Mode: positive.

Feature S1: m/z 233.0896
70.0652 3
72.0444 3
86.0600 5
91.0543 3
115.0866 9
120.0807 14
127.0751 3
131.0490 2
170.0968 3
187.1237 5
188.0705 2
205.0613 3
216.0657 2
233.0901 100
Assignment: Likely formula C10H14N2O3 ([M+Na]+, ion C10H14N2NaO3+). Another ion of the same compound would help confirm this. Observed at 1.0 min.
Annotated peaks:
m/z 233.0901 C10H14N2NaO3+ precursor
m/z 131.0490 C9H7O+ loss of CH7N2NaO2
m/z 127.0751 C7H11O2+ loss of C3H3N2NaO
m/z 120.0807 C8H10N+ loss of C2H4NNaO3
m/z 115.0866 C5H11N2O+ loss of C5H3NaO2
m/z 91.0543 C7H7+ loss of C3H7N2NaO3
m/z 86.0600 C4H8NO+ loss of C6H6NNaO2
m/z 72.0444 C3H6NO+ loss of C7H8NNaO2
m/z 70.0652 C4H8N+ loss of C6H6NNaO3

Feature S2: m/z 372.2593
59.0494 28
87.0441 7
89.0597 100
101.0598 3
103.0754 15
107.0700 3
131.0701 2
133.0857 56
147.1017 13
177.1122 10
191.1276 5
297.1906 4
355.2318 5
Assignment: Likely formula C16H34O8 ([M+NH4]+, ion C16H38NO8+). Class: Organooxygen compounds. Observed at 2.6 min.
Ranked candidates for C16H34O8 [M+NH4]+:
COCCOCCOCCOCCOCCOCCOCCOC (0.08)
CC(O)COC(C)COCCOCCOCCOCCOCCO (in silico) (0.06)
OCCCOCCOCCOCCOCCOCCOCCCO (0.04)
other (0.82)
Annotated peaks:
m/z 355.2318 C16H35O8+ loss of NH3
m/z 191.1276 C9H19O4+ loss of C7H19NO4
m/z 177.1122 C8H17O4+ loss of C8H21NO4
m/z 147.1017 C7H15O3+
m/z 133.0857 C6H13O3+
m/z 103.0754 C5H11O2+
m/z 89.0597 C4H9O2+
m/z 87.0441 C4H7O2+
m/z 59.0494 C3H7O+

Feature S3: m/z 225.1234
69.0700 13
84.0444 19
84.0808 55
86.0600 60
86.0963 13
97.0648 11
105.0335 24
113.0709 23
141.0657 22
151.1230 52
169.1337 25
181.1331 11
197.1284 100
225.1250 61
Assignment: Unassigned. Observed at 1.4 min.

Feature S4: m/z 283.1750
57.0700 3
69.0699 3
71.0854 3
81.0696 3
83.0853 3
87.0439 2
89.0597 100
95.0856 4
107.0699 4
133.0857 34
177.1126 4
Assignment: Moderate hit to Hexaethylene glycol, OCCOCCOCCOCCOCCOCCO; C12H26O7 as [M+H]+. The formula is firmer than the structure. Observed at 2.4 min.
Annotated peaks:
m/z 177.1126 C8H17O4+ loss of C4H10O3
m/z 133.0857 C6H13O3+ loss of C6H14O4
m/z 89.0597 C4H9O2+ loss of C8H18O5
m/z 87.0439 C4H7O2+ loss of C8H20O5

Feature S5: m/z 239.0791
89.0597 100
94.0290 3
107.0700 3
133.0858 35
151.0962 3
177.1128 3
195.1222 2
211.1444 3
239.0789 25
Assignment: Likely formula C12H12N2O2 ([M+Na]+, ion C12H12N2NaO2+). Another ion of the same compound would help confirm this. Observed at 2.6 min.

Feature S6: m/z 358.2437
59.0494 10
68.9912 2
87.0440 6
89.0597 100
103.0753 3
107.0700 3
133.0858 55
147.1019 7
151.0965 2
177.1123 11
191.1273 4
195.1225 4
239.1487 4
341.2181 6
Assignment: Likely formula C15H32O8 ([M+NH4]+, ion C15H36NO8+). Class: Organooxygen compounds. Observed at 1.9 min.
Ranked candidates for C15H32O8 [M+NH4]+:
COCCOCCOCCOCCOCCOCCOCCO (0.30)
OCCCOCCOCCOCCOCCOCCOCCO (0.19)
CC(O)COCCOCCOCCOCCOCCOCCO (0.17)
CC(CO)OCCOCCOCCOCCOCCOCCO (in silico) (0.03)
other (0.31)
Annotated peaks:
m/z 341.2181 C15H33O8+ loss of NH3
m/z 239.1487 C10H23O6+ loss of C5H13NO2
m/z 191.1273 C9H19O4+ loss of C6H17NO4
m/z 177.1123 C8H17O4+ loss of C7H19NO4
m/z 147.1019 C7H15O3+
m/z 133.0858 C6H13O3+
m/z 89.0597 C4H9O2+
m/z 87.0440 C4H7O2+
m/z 59.0494 C3H7O+

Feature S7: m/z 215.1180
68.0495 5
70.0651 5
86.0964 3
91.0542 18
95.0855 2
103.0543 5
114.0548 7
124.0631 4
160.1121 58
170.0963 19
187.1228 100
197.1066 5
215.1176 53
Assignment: Composition C13H15N2O+; not identified further. Observed at 2.6 min.
Annotated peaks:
m/z 215.1176 C13H15N2O+ precursor
m/z 197.1066 C13H13N2+ loss of H2O
m/z 187.1228 C12H15N2+ loss of CO
m/z 170.0963 C12H12N+ loss of CH3NO
m/z 160.1121 C11H14N+ loss of C2HNO
m/z 103.0543 C8H7+ loss of C5H8N2O
m/z 91.0542 C7H7+ loss of C6H8N2O
m/z 70.0651 C4H8N+ loss of C9H7NO
m/z 68.0495 C4H6N+ loss of C9H9NO

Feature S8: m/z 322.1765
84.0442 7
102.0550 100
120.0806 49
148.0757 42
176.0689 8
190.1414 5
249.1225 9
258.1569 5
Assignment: Likely formula C16H23N3O4 ([M+H]+, ion C16H24N3O4+). Class: Carboxylic acids and derivatives. Observed at 2.2 min.
Ranked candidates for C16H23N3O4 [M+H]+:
CN(C)C(=O)C(Cc1ccccc1)NC(=O)C1NCC(O)C1O (in silico) (0.15)
CCNC(=O)C(Cc1ccccc1)NC(=O)C(N)CCC(=O)O (in silico) (0.03)
other (0.82)
Annotated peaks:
m/z 249.1225 C13H17N2O3+ loss of C3H7NO
m/z 148.0757 C9H10NO+ loss of C7H14N2O3
m/z 120.0806 C8H10N+
m/z 102.0550 C4H8NO2+
m/z 84.0442 C4H6NO+

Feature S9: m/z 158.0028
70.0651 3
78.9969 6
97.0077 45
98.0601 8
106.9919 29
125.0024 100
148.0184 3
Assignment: Not annotated. Observed at 2.2 min.

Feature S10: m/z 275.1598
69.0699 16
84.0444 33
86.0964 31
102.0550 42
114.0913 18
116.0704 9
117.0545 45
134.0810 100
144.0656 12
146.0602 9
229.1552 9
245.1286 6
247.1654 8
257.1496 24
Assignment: Likely formula C12H22N2O5 ([M+H]+, ion C12H23N2O5+). Class: Carboxylic acids and derivatives. Observed at 1.7 min.
Annotated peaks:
m/z 257.1496 C12H21N2O4+ loss of H2O
m/z 247.1654 C11H23N2O4+ loss of CO
m/z 229.1552 C11H21N2O3+ loss of CH2O2
m/z 146.0602 C9H8NO+ loss of C3H15NO4
m/z 144.0656 C6H10NO3+ loss of C6H13NO2
m/z 134.0810 C5H12NO3+ loss of C7H11NO2
m/z 117.0545 C5H9O3+ loss of C7H14N2O2
m/z 116.0704 C5H10NO2+ loss of C7H13NO3
m/z 114.0913 C6H12NO+ loss of C6H11NO4
m/z 102.0550 C4H8NO2+ loss of C8H15NO3
m/z 86.0964 C5H12N+ loss of C7H11NO5
m/z 84.0444 C4H6NO+ loss of C8H17NO4
m/z 69.0699 C5H9+

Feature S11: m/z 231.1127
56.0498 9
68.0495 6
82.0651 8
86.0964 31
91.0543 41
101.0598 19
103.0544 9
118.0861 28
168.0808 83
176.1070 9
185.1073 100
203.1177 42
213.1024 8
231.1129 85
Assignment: Composition C13H15N2O2+; not identified further. Observed at 1.1 min.
Annotated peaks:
m/z 231.1129 C13H15N2O2+ precursor
m/z 213.1024 C13H13N2O+ loss of H2O
m/z 203.1177 C12H15N2O+ loss of CO
m/z 185.1073 C12H13N2+ loss of CH2O2
m/z 176.1070 C11H14NO+ loss of C2HNO
m/z 168.0808 C12H10N+ loss of CH5NO2
m/z 103.0544 C8H7+ loss of C5H8N2O2
m/z 101.0598 C5H9O2+ loss of C8H6N2
m/z 91.0543 C7H7+ loss of C6H8N2O2
m/z 82.0651 C5H8N+ loss of C8H7NO2
m/z 68.0495 C4H6N+ loss of C9H9NO2
m/z 56.0498 C3H6N+ loss of C10H9NO2

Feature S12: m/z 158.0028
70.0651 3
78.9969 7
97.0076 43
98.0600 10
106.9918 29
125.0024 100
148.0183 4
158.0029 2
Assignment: Unassigned. Observed at 1.9 min.

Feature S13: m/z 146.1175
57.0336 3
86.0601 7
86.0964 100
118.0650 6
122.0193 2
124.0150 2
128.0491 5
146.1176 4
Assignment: Composition C7H16NO2+; not identified further. Class: Carboxylic acids and derivatives. Observed at 1.2 min.
Annotated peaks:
m/z 146.1176 C7H16NO2+ precursor
m/z 86.0964 C5H12N+ loss of C2H4O2
m/z 86.0601 C4H8NO+ loss of C3H8O

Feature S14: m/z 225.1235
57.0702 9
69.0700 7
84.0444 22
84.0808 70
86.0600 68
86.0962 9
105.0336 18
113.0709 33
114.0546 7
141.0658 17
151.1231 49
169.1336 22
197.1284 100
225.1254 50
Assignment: No annotation. Observed at 1.5 min.

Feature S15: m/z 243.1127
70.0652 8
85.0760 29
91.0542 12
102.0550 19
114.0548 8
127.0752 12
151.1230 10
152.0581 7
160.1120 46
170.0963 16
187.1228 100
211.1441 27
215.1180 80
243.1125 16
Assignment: Composition C14H15N2O2+; not identified further. Observed at 1.6 min.
Annotated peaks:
m/z 243.1125 C14H15N2O2+ precursor
m/z 215.1180 C13H15N2O+ loss of CO
m/z 187.1228 C12H15N2+ loss of C2O2
m/z 170.0963 C12H12N+ loss of C2H3NO2
m/z 160.1120 C11H14N+ loss of C3HNO2
m/z 127.0752 C7H11O2+ loss of C7H4N2
m/z 114.0548 C5H8NO2+ loss of C9H7N
m/z 102.0550 C4H8NO2+ loss of C10H7N
m/z 91.0542 C7H7+ loss of C7H8N2O2
m/z 85.0760 C4H9N2+ loss of C10H6O2
m/z 70.0652 C4H8N+ loss of C10H7NO2

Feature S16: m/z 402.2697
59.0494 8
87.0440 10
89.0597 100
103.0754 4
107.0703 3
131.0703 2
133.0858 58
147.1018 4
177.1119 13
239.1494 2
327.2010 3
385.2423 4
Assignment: Likely formula C17H36O9 ([M+NH4]+, ion C17H40NO9+). Class: Organooxygen compounds. Observed at 2.6 min.
Ranked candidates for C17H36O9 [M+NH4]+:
COCCOCCOCCOCCOCCOCCOCCOCCO (0.23)
OCCOCCOCCOCCCOCCOCCOCCOCCO (in silico) (0.06)
OCCOCCOCCCOCCOCCOCCOCCOCCO (in silico) (0.03)
other (0.68)
Annotated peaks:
m/z 177.1119 C8H17O4+
m/z 133.0858 C6H13O3+
m/z 89.0597 C4H9O2+
m/z 87.0440 C4H7O2+
m/z 59.0494 C3H7O+

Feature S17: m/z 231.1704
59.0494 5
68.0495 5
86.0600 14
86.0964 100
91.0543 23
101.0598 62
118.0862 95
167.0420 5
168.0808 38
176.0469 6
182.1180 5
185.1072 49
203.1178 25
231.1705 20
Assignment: Likely formula C11H22N2O3 ([M+H]+, ion C11H23N2O3+). Class: Carboxylic acids and derivatives. Observed at 1.2 min.
Annotated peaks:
m/z 231.1705 C11H23N2O3+ precursor
m/z 182.1180 C10H16NO2+ loss of CH7NO
m/z 118.0862 C5H12NO2+ loss of C6H11NO
m/z 101.0598 C5H9O2+ loss of C6H14N2O
m/z 91.0543 C7H7+ loss of C4H16N2O3
m/z 86.0964 C5H12N+ loss of C6H11NO3
m/z 86.0600 C4H8NO+ loss of C7H15NO2
m/z 68.0495 C4H6N+ loss of C7H17NO3
m/z 59.0494 C3H7O+ loss of C8H16N2O2

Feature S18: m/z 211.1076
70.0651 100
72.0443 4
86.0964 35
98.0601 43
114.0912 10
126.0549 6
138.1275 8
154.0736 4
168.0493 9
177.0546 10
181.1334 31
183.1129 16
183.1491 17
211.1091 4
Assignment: Likely formula C10H14N2O3 ([M+H]+, ion C10H15N2O3+). Class: Carboxylic acids and derivatives. Observed at 0.9 min.
Ranked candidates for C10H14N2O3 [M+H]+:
Cyclic-Pro-hyp, O=C1C2CC(O)CN2C(=O)C2CCCN12 (0.18)
other (0.82)
Annotated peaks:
m/z 211.1091 C10H15N2O3+ precursor
m/z 183.1129 C9H15N2O2+ loss of CO
m/z 126.0549 C6H8NO2+ loss of C4H7NO
m/z 114.0912 C6H12NO+ loss of C4H3NO2
m/z 98.0601 C5H8NO+ loss of C5H7NO2
m/z 86.0964 C5H12N+ loss of C5H3NO3
m/z 70.0651 C4H8N+ loss of C6H7NO3

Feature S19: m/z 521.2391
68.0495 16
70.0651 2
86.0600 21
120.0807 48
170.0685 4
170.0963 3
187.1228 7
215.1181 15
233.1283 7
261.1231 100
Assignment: Composition C28H33N4O6+; not identified further. Class: Carboxylic acids and derivatives. Observed at 1.3 min.
Annotated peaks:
m/z 261.1231 C14H17N2O3+
m/z 233.1283 C13H17N2O2+
m/z 215.1181 C13H15N2O+
m/z 187.1228 C12H15N2+
m/z 120.0807 C8H10N+
m/z 86.0600 C4H8NO+
m/z 68.0495 C4H6N+

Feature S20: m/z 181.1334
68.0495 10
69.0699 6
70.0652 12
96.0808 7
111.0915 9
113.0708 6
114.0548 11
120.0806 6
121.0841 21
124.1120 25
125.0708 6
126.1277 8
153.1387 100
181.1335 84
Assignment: Best ion formula, uncertain: C10H17N2O+. Observed at 1.1 min.
Annotated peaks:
m/z 181.1335 C10H17N2O+ precursor
m/z 153.1387 C9H17N2+ loss of CO
m/z 126.1277 C8H16N+ loss of C2HNO
m/z 125.0708 C6H9N2O+ loss of C4H8
m/z 124.1120 C8H14N+ loss of C2H3NO
m/z 120.0806 C8H10N+ loss of C2H7NO
m/z 113.0708 C5H9N2O+ loss of C5H8
m/z 111.0915 C6H11N2+ loss of C4H6O
m/z 96.0808 C6H10N+ loss of C4H7NO
m/z 70.0652 C4H8N+ loss of C6H9NO
m/z 69.0699 C5H9+ loss of C5H8N2O
m/z 68.0495 C4H6N+ loss of C6H11NO

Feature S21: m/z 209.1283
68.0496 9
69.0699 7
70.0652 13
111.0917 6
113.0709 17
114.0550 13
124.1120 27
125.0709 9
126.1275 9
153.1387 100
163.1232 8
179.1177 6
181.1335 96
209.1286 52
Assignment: Composition C11H17N2O2+; not identified further. Observed at 1.1 min.
Annotated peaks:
m/z 209.1286 C11H17N2O2+ precursor
m/z 181.1335 C10H17N2O+ loss of CO
m/z 179.1177 C10H15N2O+ loss of CH2O
m/z 163.1232 C10H15N2+ loss of CH2O2
m/z 153.1387 C9H17N2+ loss of C2O2
m/z 126.1275 C8H16N+ loss of C3HNO2
m/z 125.0709 C6H9N2O+ loss of C5H8O
m/z 124.1120 C8H14N+ loss of C3H3NO2
m/z 114.0550 C5H8NO2+ loss of C6H9N
m/z 113.0709 C5H9N2O+ loss of C6H8O
m/z 111.0917 C6H11N2+ loss of C5H6O2
m/z 70.0652 C4H8N+ loss of C7H9NO2
m/z 69.0699 C5H9+ loss of C6H8N2O2
m/z 68.0496 C4H6N+ loss of C7H11NO2

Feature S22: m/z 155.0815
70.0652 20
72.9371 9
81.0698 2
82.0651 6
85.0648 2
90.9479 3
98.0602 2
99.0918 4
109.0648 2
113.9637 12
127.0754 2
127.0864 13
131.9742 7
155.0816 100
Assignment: Composition C7H11N2O2+; not identified further. Class: Carboxylic acids and derivatives. May be an in-source fragment. Observed at 0.9 min.
Annotated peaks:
m/z 155.0816 C7H11N2O2+ precursor
m/z 127.0864 C6H11N2O+ loss of CO
m/z 99.0918 C5H11N2+ loss of C2O2
m/z 98.0602 C5H8NO+ loss of C2H3NO
m/z 85.0648 C5H9O+ loss of C2H2N2O
m/z 82.0651 C5H8N+ loss of C2H3NO2
m/z 81.0698 C6H9+ loss of CH2N2O2
m/z 70.0652 C4H8N+ loss of C3H3NO2

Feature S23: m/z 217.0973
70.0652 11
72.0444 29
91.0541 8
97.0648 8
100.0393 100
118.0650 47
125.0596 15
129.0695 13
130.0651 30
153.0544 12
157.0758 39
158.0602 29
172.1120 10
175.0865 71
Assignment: No annotation. Observed at 2.5 min.

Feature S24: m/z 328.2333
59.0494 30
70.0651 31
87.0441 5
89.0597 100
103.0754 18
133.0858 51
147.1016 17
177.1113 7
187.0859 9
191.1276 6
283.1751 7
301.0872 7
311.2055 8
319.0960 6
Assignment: Composition C14H34NO7+; not identified further. Observed at 2.2 min.
Annotated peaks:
m/z 311.2055 C14H31O7+ loss of NH3
m/z 283.1751 C12H27O7+ loss of C2H7N
m/z 177.1113 C8H17O4+ loss of C6H17NO3
m/z 147.1016 C7H15O3+ loss of C7H19NO4
m/z 133.0858 C6H13O3+ loss of C8H21NO4
m/z 103.0754 C5H11O2+
m/z 89.0597 C4H9O2+
m/z 87.0441 C4H7O2+
m/z 59.0494 C3H7O+

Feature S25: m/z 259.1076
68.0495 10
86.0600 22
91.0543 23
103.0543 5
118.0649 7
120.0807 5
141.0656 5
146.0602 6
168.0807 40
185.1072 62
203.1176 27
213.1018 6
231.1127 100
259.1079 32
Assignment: Composition C14H15N2O3+; not identified further. Observed at 1.2 min.
Annotated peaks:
m/z 259.1079 C14H15N2O3+ precursor
m/z 231.1127 C13H15N2O2+ loss of CO
m/z 213.1018 C13H13N2O+ loss of CH2O2
m/z 203.1176 C12H15N2O+ loss of C2O2
m/z 185.1072 C12H13N2+ loss of C2H2O3
m/z 168.0807 C12H10N+ loss of C2H5NO3
m/z 146.0602 C9H8NO+ loss of C5H7NO2
m/z 141.0656 C6H9N2O2+ loss of C8H6O
m/z 120.0807 C8H10N+ loss of C6H5NO3
m/z 118.0649 C8H8N+ loss of C6H7NO3
m/z 103.0543 C8H7+ loss of C6H8N2O3
m/z 91.0543 C7H7+ loss of C7H8N2O3
m/z 86.0600 C4H8NO+ loss of C10H7NO2
m/z 68.0495 C4H6N+ loss of C10H9NO3

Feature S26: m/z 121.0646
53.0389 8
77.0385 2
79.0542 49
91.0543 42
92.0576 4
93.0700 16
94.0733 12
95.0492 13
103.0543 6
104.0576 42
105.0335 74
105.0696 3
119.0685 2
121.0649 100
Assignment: Composition C8H9O+; not identified further. Observed at 0.9 min.
Annotated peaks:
m/z 121.0649 C8H9O+ precursor
m/z 105.0335 C7H5O+ loss of CH4
m/z 103.0543 C8H7+ loss of H2O
m/z 95.0492 C6H7O+ loss of C2H2
m/z 93.0700 C7H9+ loss of CO
m/z 91.0543 C7H7+ loss of CH2O
m/z 79.0542 C6H7+ loss of C2H2O
m/z 53.0389 C4H5+ loss of C4H4O

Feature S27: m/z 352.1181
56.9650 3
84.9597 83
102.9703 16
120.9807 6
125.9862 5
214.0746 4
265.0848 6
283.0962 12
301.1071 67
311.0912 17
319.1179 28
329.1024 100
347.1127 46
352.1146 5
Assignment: Not annotated. Observed at 1.1 min.

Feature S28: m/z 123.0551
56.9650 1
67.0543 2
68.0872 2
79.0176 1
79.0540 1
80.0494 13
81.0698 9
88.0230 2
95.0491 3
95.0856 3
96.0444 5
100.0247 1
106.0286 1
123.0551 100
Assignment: Best structure, with high confidence: Nicotinamide, NC(=O)c1cccnc1 (C6H6N2O, [M+H]+). Class: Pyridines and derivatives. Observed at 2.6 min.
Ranked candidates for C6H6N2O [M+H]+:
Nicotinamide, NC(=O)c1cccnc1 (0.94)
other (0.06)
Annotated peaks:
m/z 123.0551 C6H7N2O+ precursor
m/z 106.0286 C6H4NO+ loss of NH3
m/z 96.0444 C5H6NO+ loss of HCN
m/z 80.0494 C5H6N+ loss of HNCO
m/z 79.0176 C5H3O+ loss of CH4N2
m/z 67.0543 C5H7+ loss of CN2O

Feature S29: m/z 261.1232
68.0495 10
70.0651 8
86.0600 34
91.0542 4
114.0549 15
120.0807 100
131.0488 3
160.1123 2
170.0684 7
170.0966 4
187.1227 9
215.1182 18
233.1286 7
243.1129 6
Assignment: C14H16N2O3, [M+H]+: cyclo(-L-Phe-D-6-Hyp) or an isomer (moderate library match). O=C1C(Cc2ccccc2)NC(=O)C2(O)CCCN12 The spectrum does not separate it from cyclo(Phe-4-Hyp) (O=C1NC(Cc2ccccc2)C(=O)N2CC(O)CC12). Observed at 2.1 min.
Annotated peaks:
m/z 215.1182 C13H15N2O+ loss of CH2O2
m/z 187.1227 C12H15N2+ loss of C2H2O3
m/z 170.0966 C12H12N+ loss of C2H5NO3
m/z 160.1123 C11H14N+ loss of C3H3NO3
m/z 131.0488 C9H7O+ loss of C5H10N2O2
m/z 120.0807 C8H10N+ loss of C6H7NO3
m/z 114.0549 C5H8NO2+ loss of C9H9NO
m/z 91.0542 C7H7+ loss of C7H10N2O3
m/z 86.0600 C4H8NO+ loss of C10H9NO2
m/z 70.0651 C4H8N+ loss of C10H9NO3
m/z 68.0495 C4H6N+ loss of C10H11NO3

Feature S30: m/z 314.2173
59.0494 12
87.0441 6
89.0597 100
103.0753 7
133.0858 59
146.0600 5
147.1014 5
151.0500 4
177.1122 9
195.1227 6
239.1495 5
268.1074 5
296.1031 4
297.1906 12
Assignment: Likely formula C13H28O7 ([M+NH4]+, ion C13H32NO7+). Class: Organooxygen compounds. Observed at 1.2 min.
Ranked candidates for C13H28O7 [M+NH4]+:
hexaethylene glycol monomethyl ether, COCCOCCOCCOCCOCCOCCO (0.30)
OCCCOCCOCCOCCOCCOCCO (0.25)
CC(O)COCCOCCOCCOCCOCCO (0.07)
other (0.38)
Annotated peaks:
m/z 297.1906 C13H29O7+ loss of NH3
m/z 239.1495 C10H23O6+ loss of C3H9NO
m/z 195.1227 C8H19O5+ loss of C5H13NO2
m/z 147.1014 C7H15O3+ loss of C6H17NO4
m/z 133.0858 C6H13O3+ loss of C7H19NO4
m/z 103.0753 C5H11O2+
m/z 89.0597 C4H9O2+
m/z 87.0441 C4H7O2+
m/z 59.0494 C3H7O+

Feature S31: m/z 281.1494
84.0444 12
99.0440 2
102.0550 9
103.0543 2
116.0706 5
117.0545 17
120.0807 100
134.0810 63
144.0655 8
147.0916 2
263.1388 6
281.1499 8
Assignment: Likely formula C14H20N2O4 ([M+H]+, ion C14H21N2O4+). Class: Carboxylic acids and derivatives. Observed at 0.9 min.
Ranked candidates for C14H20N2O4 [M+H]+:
COC(=O)C(NC(=O)C(N)Cc1ccccc1)C(C)O (in silico) (0.21)
other (0.79)
Annotated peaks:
m/z 281.1499 C14H21N2O4+ precursor
m/z 263.1388 C14H19N2O3+ loss of H2O
m/z 144.0655 C6H10NO3+ loss of C8H11NO
m/z 134.0810 C5H12NO3+ loss of C9H9NO
m/z 120.0807 C8H10N+ loss of C6H11NO4
m/z 117.0545 C5H9O3+ loss of C9H12N2O
m/z 116.0706 C5H10NO2+ loss of C9H11NO2
m/z 102.0550 C4H8NO2+ loss of C10H13NO2
m/z 84.0444 C4H6NO+ loss of C10H15NO3

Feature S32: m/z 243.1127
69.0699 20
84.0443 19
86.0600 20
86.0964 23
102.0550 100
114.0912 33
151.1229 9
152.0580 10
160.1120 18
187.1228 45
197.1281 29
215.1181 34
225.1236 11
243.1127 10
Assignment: Composition C14H15N2O2+; not identified further. Observed at 1.0 min.
Ranked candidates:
cyclo(6,7-en-Pro-Phe), O=C1NC(Cc2ccccc2)C(=O)N2CCC=C12 as [M+H]+ (0.47)
cyclo(-L-Phe-D-6-Hyp), O=C1C(Cc2ccccc2)N=C(O)C2(O)CCCN12 as [M+H-H2O]+ (0.08)
3S-hydroxylcyclo(S-Pro-S-Phe), O=C1NC(Cc2ccccc2)C(=O)N2C(O)CCC12 as [M+H-H2O]+ (0.04)
other (0.41)
Annotated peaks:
m/z 243.1127 C14H15N2O2+ precursor
m/z 215.1181 C13H15N2O+ loss of CO
m/z 187.1228 C12H15N2+ loss of C2O2
m/z 160.1120 C11H14N+ loss of C3HNO2
m/z 102.0550 C4H8NO2+ loss of C10H7N
m/z 86.0600 C4H8NO+ loss of C10H7NO
m/z 84.0443 C4H6NO+ loss of C10H9NO
m/z 69.0699 C5H9+ loss of C9H6N2O2

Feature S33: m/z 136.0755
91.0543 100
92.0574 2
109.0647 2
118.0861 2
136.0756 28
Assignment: Composition C8H10NO+; not identified further. Class: Benzene and substituted derivatives. May be an in-source fragment. Observed at 0.8 min.
Annotated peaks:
m/z 136.0756 C8H10NO+ precursor
m/z 91.0543 C7H7+ loss of CH3NO

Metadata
Source given for the study: community of bacterial strains
MS platform: Q Exactive Plus
Extract: ethyl acetate
Setting: sponge inner cup
Medium: marine broth
Method: Q Exactive Plus, C18, positive mode
Material: bacterial culture ethyl acetate extract
Dataset: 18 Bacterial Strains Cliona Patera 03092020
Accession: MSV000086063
